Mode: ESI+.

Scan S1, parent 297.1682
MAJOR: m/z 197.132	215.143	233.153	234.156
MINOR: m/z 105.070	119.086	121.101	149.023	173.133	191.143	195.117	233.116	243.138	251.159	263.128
C16H25O5+; most likely C16H24O5 as [M+H]+. No structure assigned. Estimated probability 0.92. Elutes at 491 s.
Assigned peaks: 121.101: C9H13+ | 149.023: C8H5O3+ | 173.133: C13H17+ | 197.132: C15H17+ | 215.143: C15H19O+ loss of CH6O4 | 233.153: C15H21O2+ loss of CH2O2 + H2O | 243.138: C16H19O2+ loss of 3 H2O

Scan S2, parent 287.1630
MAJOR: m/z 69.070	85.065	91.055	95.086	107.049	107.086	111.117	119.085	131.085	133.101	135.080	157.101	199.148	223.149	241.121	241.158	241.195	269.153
Ion formula C18H23O3+; adduct and structure open. Estimated probability 1.00. Elutes at 497 s.
Assigned peaks: 69.070: C5H9+ | 85.065: C5H9O+ | 91.055: C7H7+ | 95.086: C7H11+ | 107.049: C7H7O+ | 107.086: C8H11+ | 111.117: C8H15+ | 119.085: C9H11+ | 131.085: C10H11+ | 133.101: C10H13+ | 135.080: C9H11O+ | 157.101: C12H13+ | 199.148: C15H19+ loss of C3H4O3 | 223.149: C17H19+ loss of CH2O2 + H2O | 241.121: C16H17O2+ loss of C2H6O | 241.158: C17H21O+ loss of CH2O2 | 269.153: C18H21O2+ loss of H2O

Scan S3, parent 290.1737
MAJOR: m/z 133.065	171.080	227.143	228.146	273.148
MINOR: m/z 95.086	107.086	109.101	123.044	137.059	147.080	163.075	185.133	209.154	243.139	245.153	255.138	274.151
Best ion formula, uncertain: C17H24NO3+. Estimated probability 0.81. Elutes at 498 s.
Assigned peaks: 95.086: C7H11+ | 107.086: C8H11+ | 109.101: C8H13+ | 123.044: C7H7O2+ | 133.065: C9H9O+ | 137.059: C8H9O2+ | 163.075: C10H11O2+ | 171.080: C12H11O+ | 185.133: C14H17+ | 209.154: C13H21O2+ loss of C4H3NO | 227.143: C16H19O+ loss of CH5NO2 | 243.139: C16H19O2+ loss of CH5NO | 245.153: C16H21O2+ loss of CH3NO | 255.138: C17H19O2+ loss of H2O + NH3 | 273.148: C17H21O3+ loss of NH3

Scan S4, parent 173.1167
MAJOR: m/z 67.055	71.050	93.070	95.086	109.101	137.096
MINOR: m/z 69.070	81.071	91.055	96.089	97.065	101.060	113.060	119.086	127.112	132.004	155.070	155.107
Level 3: related to the [M+H]+ ion of gabapentin, NCC1(CC(=O)O)CCCCC1, with +O -HN (+0.9840 Da). So [M+H]+ of C9H16O3. Treat the relationship as a lead only. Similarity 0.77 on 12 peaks. Elutes at 500 s.
Assigned peaks: 67.055: C5H7+ | 69.070: C5H9+ | 71.050: C4H7O+ | 81.071: C6H9+ loss of C3H8O3 | 91.055: C7H7+ loss of C2H10O3 | 93.070: C7H9+ loss of C2H8O3 | 95.086: C7H11+ loss of C2H6O3 | 109.101: C8H13+ loss of CH2O2 + H2O | 119.086: C9H11+ loss of 3 H2O | 127.112: C8H15O+ loss of CH2O2 | 137.096: C9H13O+ loss of 2 H2O | 155.107: C9H15O2+ loss of H2O

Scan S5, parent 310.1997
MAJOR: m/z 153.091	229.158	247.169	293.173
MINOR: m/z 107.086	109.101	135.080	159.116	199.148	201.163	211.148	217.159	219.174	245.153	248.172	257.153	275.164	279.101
C17H28NO4+; most likely C17H24O4 as [M+NH4]+. No structure assigned. Estimated probability 0.95. Elutes at 500 s.
Assigned peaks: 107.086: C8H11+ | 135.080: C9H11O+ | 153.091: C9H13O2+ | 199.148: C15H19+ | 201.163: C15H21+ | 211.148: C16H19+ loss of CH9NO4 | 217.159: C15H21O+ loss of C2H7NO3 | 219.174: C15H23O+ loss of C2H5NO3 | 229.158: C16H21O+ loss of CH7NO3 | 245.153: C16H21O2+ loss of CH7NO2 | 247.169: C16H23O2+ loss of CH5NO2 | 257.153: C17H21O2+ loss of 2 H2O + NH3 | 275.164: C17H23O3+ loss of H2O + NH3 | 293.173: C17H25O4+ loss of NH3

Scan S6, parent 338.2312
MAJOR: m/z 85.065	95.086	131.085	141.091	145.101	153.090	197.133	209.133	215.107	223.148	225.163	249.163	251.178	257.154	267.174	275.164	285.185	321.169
C19H32NO4+; most likely C19H28O4 as [M+NH4]+. No structure assigned. Estimated probability 0.91. Elutes at 501 s.
Assigned peaks: 85.065: C5H9O+ | 95.086: C7H11+ | 131.085: C10H11+ | 141.091: C8H13O2+ | 145.101: C11H13+ | 153.090: C9H13O2+ | 209.133: C16H17+ | 223.148: C17H19+ | 225.163: C17H21+ | 249.163: C19H21+ loss of H11NO4 | 257.154: C17H21O2+ loss of C2H11NO2 | 267.174: C19H23O+ loss of H9NO3 | 275.164: C17H23O3+ loss of C2H9NO | 285.185: C19H25O2+ loss of 2 H2O + NH3
Ranked candidates for C19H28O4 [M+NH4]+: Monacolin J, CC1C=C2C=CC(C)C(CCC3CC(O)CC(=O)O3)C2C(O)C1, p=8% | CC12CCC(O)CC1=CC(O)C1C2CCC2(C)C(=O)CC(O)C12, p=7% | CC12CC(O)C3C(C(O)C=C4CC(O)CCC43C)C1CCC2=O, p=6% | other, p=79%

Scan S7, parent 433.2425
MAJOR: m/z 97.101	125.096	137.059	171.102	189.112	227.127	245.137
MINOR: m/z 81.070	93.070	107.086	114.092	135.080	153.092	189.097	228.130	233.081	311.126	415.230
Best ion formula, uncertain: C21H37O9+. Elutes at 509 s.
Assigned peaks: 81.070: C6H9+ | 93.070: C7H9+ | 97.101: C7H13+ | 107.086: C8H11+ | 125.096: C8H13O+ | 137.059: C8H9O2+ | 153.092: C9H13O2+ | 171.102: C9H15O3+ | 189.112: C9H17O4+ | 227.127: C12H19O4+ | 233.081: C13H13O4+ | 245.137: C12H21O5+ | 415.230: C21H35O8+ loss of H2O

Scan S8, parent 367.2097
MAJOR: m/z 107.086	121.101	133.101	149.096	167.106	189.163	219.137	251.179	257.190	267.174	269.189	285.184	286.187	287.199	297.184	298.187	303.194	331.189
Ion formula C20H31O6+; adduct and structure open. Estimated probability 1.00. Elutes at 516 s.
Assigned peaks: 107.086: C8H11+ | 121.101: C9H13+ | 133.101: C10H13+ | 149.096: C10H13O+ | 167.106: C10H15O2+ | 189.163: C14H21+ | 219.137: C14H19O2+ | 251.179: C19H23+ | 257.190: C18H25O+ | 267.174: C19H23O+ | 269.189: C19H25O+ loss of CH6O5 | 285.184: C19H25O2+ loss of CH6O4 | 287.199: C19H27O2+ loss of CH4O4 | 303.194: C19H27O3+ loss of CH2O2 + H2O | 331.189: C20H27O4+ loss of 2 H2O

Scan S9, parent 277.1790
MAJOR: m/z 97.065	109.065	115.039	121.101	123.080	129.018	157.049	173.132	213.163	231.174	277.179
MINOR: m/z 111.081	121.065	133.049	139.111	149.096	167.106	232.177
Ion formula C17H25O3+; adduct and structure open. Estimated probability 1.00. Elutes at 521 s.
Assigned peaks: 97.065: C6H9O+ | 109.065: C7H9O+ | 111.081: C7H11O+ | 115.039: C5H7O3+ | 121.065: C8H9O+ | 121.101: C9H13+ | 123.080: C8H11O+ | 139.111: C9H15O+ | 149.096: C10H13O+ | 167.106: C10H15O2+ | 173.132: C13H17+ | 213.163: C16H21+ loss of CH2O2 + H2O | 231.174: C16H23O+ loss of CH2O2 | 277.179: C17H25O3+ (precursor)

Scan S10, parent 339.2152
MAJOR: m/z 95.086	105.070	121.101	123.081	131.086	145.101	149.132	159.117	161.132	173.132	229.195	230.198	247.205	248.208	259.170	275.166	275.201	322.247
Ion formula C19H31O5+; adduct and structure open. Estimated probability 0.98. Elutes at 526 s.
Assigned peaks: 95.086: C7H11+ | 105.070: C8H9+ | 121.101: C9H13+ | 123.081: C8H11O+ | 131.086: C10H11+ | 145.101: C11H13+ | 149.132: C11H17+ | 159.117: C12H15+ | 161.132: C12H17+ | 173.132: C13H17+ | 229.195: C17H25+ | 247.205: C17H27O+ loss of C2H4O4 | 259.170: C17H23O2+ loss of C2H8O3 | 275.201: C18H27O2+ loss of CH2O2 + H2O

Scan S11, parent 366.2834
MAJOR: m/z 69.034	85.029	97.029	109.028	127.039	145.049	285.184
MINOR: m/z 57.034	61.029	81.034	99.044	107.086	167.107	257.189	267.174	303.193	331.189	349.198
C18H40NO6+; most likely C18H36O6 as [M+NH4]+. No structure assigned. Estimated probability 0.99. Elutes at 535 s.
Assigned peaks: 61.029: C2H5O2+ | 69.034: C4H5O+ | 85.029: C4H5O2+ | 97.029: C5H5O2+ | 99.044: C5H7O2+ | 109.028: C6H5O2+ | 127.039: C6H7O3+ | 145.049: C6H9O4+ | 167.107: C10H15O2+
Ranked candidates for C18H36O6 [M+NH4]+: Lauryl glucoside, CCCCCCCCCCCCOC1OC(CO)C(O)C(O)C1O, p=25% | other, p=75%

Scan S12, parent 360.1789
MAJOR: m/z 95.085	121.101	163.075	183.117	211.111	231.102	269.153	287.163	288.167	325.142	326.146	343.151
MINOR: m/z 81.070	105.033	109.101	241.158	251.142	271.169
C20H26NO5+; most likely C20H22O5 as [M+NH4]+. No structure assigned. Estimated probability 0.96. Elutes at 537 s.
Assigned peaks: 81.070: C6H9+ | 95.085: C7H11+ | 105.033: C7H5O+ | 109.101: C8H13+ | 121.101: C9H13+ | 163.075: C10H11O2+ | 183.117: C14H15+ | 211.111: C15H15O+ | 231.102: C14H15O3+ | 241.158: C17H21O+ | 251.142: C18H19O+ | 269.153: C18H21O2+ loss of C2H5NO3 | 271.169: C18H23O2+ loss of C2H3NO3 | 287.163: C18H23O3+ loss of C2H3NO2 | 325.142: C20H21O4+ loss of H2O + NH3

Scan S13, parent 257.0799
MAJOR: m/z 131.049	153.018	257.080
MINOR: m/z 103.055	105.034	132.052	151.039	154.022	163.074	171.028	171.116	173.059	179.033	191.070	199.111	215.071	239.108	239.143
Putatively Pinocembrin (C15H12O4, [M+H]+): O=C1CC(c2ccccc2)Oc2cc(O)cc(O)c21. Belongs to Phenylpropanoids and polyketides / Flavonoids. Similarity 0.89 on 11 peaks. Elutes at 545 s.
Assigned peaks: 103.055: C8H7+ | 131.049: C9H7O+ | 151.039: C8H7O3+ | 153.018: C7H5O4+ | 173.059: C11H9O2+ loss of C4H4O2 | 179.033: C9H7O4+ (*C1CC(=O)c2c(O)cc(O)cc2O1) | 191.070: C11H11O3+ loss of C4H2O | 215.071: C13H11O3+ loss of C2H2O | 257.080: C15H13O4+ (precursor)

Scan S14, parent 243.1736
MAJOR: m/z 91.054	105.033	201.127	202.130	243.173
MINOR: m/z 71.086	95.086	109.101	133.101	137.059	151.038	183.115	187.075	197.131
Ion formula C17H23O+; adduct and structure open. Estimated probability 0.90. Elutes at 546 s.
Assigned peaks: 91.054: C7H7+ | 105.033: C7H5O+ | 201.127: C14H17O+ loss of C3H6 | 243.173: C17H23O+ (precursor)

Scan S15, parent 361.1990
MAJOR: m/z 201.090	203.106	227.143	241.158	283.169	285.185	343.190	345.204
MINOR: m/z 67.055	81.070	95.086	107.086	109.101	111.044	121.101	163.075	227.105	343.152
Ion formula C21H29O5+; adduct and structure open. Estimated probability 0.93. Elutes at 549 s.
Assigned peaks: 67.055: C5H7+ | 81.070: C6H9+ | 95.086: C7H11+ | 107.086: C8H11+ | 109.101: C8H13+ | 111.044: C6H7O2+ | 121.101: C9H13+ | 163.075: C10H11O2+ | 201.090: C13H13O2+ | 203.106: C13H15O2+ | 227.105: C15H15O2+ | 227.143: C16H19O+ | 241.158: C17H21O+ | 283.169: C19H23O2+ loss of C2H6O3 | 285.185: C19H25O2+ loss of C2H4O3 | 343.190: C21H27O4+ loss of H2O

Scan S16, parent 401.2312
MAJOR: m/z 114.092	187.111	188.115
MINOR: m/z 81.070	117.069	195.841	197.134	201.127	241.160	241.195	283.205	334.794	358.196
C24H33O5+; most likely C24H32O5 as [M+H]+. No structure assigned. Likely class: Prenol lipids. Estimated probability 0.94. Elutes at 571 s.
Assigned peaks: 187.111: C13H15O+ | 201.127: C14H17O+ | 283.205: C20H27O+
Ranked candidates for C24H32O5 [M+H]+: Abiesadine q, CC(C)c1ccc2c(c1)C(=O)CC1C(C)(COC(=O)CCC(=O)O)CCCC21C, p=44% | COC(=O)CC(=O)OCC1(C)CCCC2(C)c3ccc(C(C)C)cc3C(=O)CC12 (in silico), p=4% | other, p=52%

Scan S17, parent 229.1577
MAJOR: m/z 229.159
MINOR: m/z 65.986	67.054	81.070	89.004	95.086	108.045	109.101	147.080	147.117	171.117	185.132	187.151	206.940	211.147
Ion formula C16H21O+; adduct and structure open. Estimated probability 0.97. Elutes at 578 s.
Assigned peaks: 67.054: C5H7+ | 81.070: C6H9+ | 95.086: C7H11+ | 109.101: C8H13+ | 147.080: C10H11O+ loss of C6H10 | 147.117: C11H15+ loss of C5H6O | 171.117: C13H15+ loss of C3H6O | 185.132: C14H17+ loss of C2H4O | 211.147: C16H19+ loss of H2O | 229.159: C16H21O+ (precursor)
Ranked candidates for C16H20O [M+H]+: 1-(2,3,8,8-tetramethylnaphthalen-2-yl)ethanone, CC(=O)C1(C)C=C2C(=CC=CC2(C)C)C=C1C, p=13% | 1,8a-dimethyl-3,4,4a,4b,5,8-hexahydrophenanthren-2-one, CC1=C2C=CC3(C)CC=CCC3C2CCC1=O, p=8% | tetracyclo[10.2.2.01,10.04,9]hexadeca-7,15-dien-14-one, O=C1CC2C=CC13CCC1CCC=CC1C3C2, p=6% | other, p=73%

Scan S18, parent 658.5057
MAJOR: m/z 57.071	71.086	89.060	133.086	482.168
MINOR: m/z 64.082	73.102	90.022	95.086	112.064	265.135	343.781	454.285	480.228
C33H72NO11+; most likely C33H68O11 as [M+NH4]+. No structure assigned. Likely class: Organooxygen compounds. Estimated probability 0.95. Elutes at 608 s.
Assigned peaks: 57.071: C4H9+ | 71.086: C5H11+ | 73.102: C5H13+ | 89.060: C4H9O2+ | 95.086: C7H11+ | 133.086: C6H13O3+
Ranked candidates for C33H68O11 [M+NH4]+: C13-Alcohol-10-ethoxylate, CCCCCCCCCCCCCOCCOCCOCCOCCOCCOCCOCCOCCOCCOCCO, p=52% | CC(C)CCCCCCCCCCOCCOCCOCCOCCOCCOCCOCCOCCOCCOCCO, p=5% | other, p=43%

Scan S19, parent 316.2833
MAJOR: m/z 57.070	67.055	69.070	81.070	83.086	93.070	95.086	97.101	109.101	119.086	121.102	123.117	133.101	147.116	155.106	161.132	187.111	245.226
Ion formula C18H38NO3+; adduct and structure open. Estimated probability 1.00. Elutes at 644 s.
Assigned peaks: 57.070: C4H9+ | 67.055: C5H7+ | 69.070: C5H9+ | 81.070: C6H9+ | 83.086: C6H11+ | 93.070: C7H9+ | 95.086: C7H11+ | 97.101: C7H13+ | 109.101: C8H13+ | 119.086: C9H11+ | 121.102: C9H13+ | 123.117: C9H15+ | 133.101: C10H13+ | 147.116: C11H15+ | 155.106: C9H15O2+ | 161.132: C12H17+ | 245.226: C18H29+ loss of H9NO3
Ranked candidates for C18H34O3 [M+NH4]+: FA 18:1+1O, CCCCCCCCC1OC1CCCCCCCC(=O)O, p=47% | other, p=53%

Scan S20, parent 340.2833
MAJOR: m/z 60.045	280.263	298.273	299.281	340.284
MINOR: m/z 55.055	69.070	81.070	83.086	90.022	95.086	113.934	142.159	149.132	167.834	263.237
Ion formula C20H38NO3+; adduct and structure open. Estimated probability 1.00. Elutes at 644 s.
Assigned peaks: 55.055: C4H7+ | 60.045: C2H6NO+ | 69.070: C5H9+ | 81.070: C6H9+ | 83.086: C6H11+ | 95.086: C7H11+ | 142.159: C9H20N+ | 149.132: C11H17+ | 263.237: C18H31O+ loss of C2H7NO2 | 280.263: C18H34NO+ loss of C2H4O2 | 298.273: C18H36NO2+ loss of C2H2O | 340.284: C20H38NO3+ (precursor)

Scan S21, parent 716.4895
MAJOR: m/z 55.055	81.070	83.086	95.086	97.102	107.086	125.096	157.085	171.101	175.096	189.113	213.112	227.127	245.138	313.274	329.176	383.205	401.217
Ion formula C38H70NO11+; adduct and structure open. Estimated probability 0.93. Elutes at 679 s.
Assigned peaks: 55.055: C4H7+ | 81.070: C6H9+ | 83.086: C6H11+ | 95.086: C7H11+ | 97.102: C7H13+ | 107.086: C8H11+ | 125.096: C8H13O+ | 157.085: C8H13O3+ | 171.101: C9H15O3+ | 175.096: C8H15O4+ | 189.113: C9H17O4+ | 213.112: C11H17O4+ | 227.127: C12H19O4+ | 245.138: C12H21O5+ | 313.274: C19H37O3+ | 383.205: C20H31O7+ | 401.217: C20H33O8+

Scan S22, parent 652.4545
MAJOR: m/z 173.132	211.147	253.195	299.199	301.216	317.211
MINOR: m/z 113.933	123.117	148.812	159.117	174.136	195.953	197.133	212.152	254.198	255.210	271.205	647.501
C40H62NO6+; most likely C40H58O6 as [M+NH4]+. No structure assigned. Estimated probability 0.97. Elutes at 698 s.
Assigned peaks: 123.117: C9H15+ | 159.117: C12H15+ | 173.132: C13H17+ | 197.133: C15H17+ | 211.147: C16H19+ | 253.195: C19H25+ | 255.210: C19H27+ | 271.205: C19H27O+ | 299.199: C20H27O2+ | 301.216: C20H29O2+ | 317.211: C20H29O3+

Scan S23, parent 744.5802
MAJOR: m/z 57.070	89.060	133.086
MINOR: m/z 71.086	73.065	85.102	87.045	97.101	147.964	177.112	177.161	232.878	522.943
C38H82NO12+; most likely C38H78O12 as [M+NH4]+. No structure assigned. Likely class: Organooxygen compounds. Estimated probability 0.95. Elutes at 701 s.
Assigned peaks: 57.070: C4H9+ | 71.086: C5H11+ | 73.065: C4H9O+ | 85.102: C6H13+ | 87.045: C4H7O2+ | 89.060: C4H9O2+ | 97.101: C7H13+ | 133.086: C6H13O3+ | 177.112: C8H17O4+
Ranked candidates for C38H78O12 [M+NH4]+: CCCCCCCCCCCCCCCCOCCOCCOCCOCCOCCOCCOCCOCCOCCOCCOCCO, p=44% | other, p=56%

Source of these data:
Listed for the study as a whole: Bacteria, Fungi
Mass spectrometer: Q Exactive Plus
Run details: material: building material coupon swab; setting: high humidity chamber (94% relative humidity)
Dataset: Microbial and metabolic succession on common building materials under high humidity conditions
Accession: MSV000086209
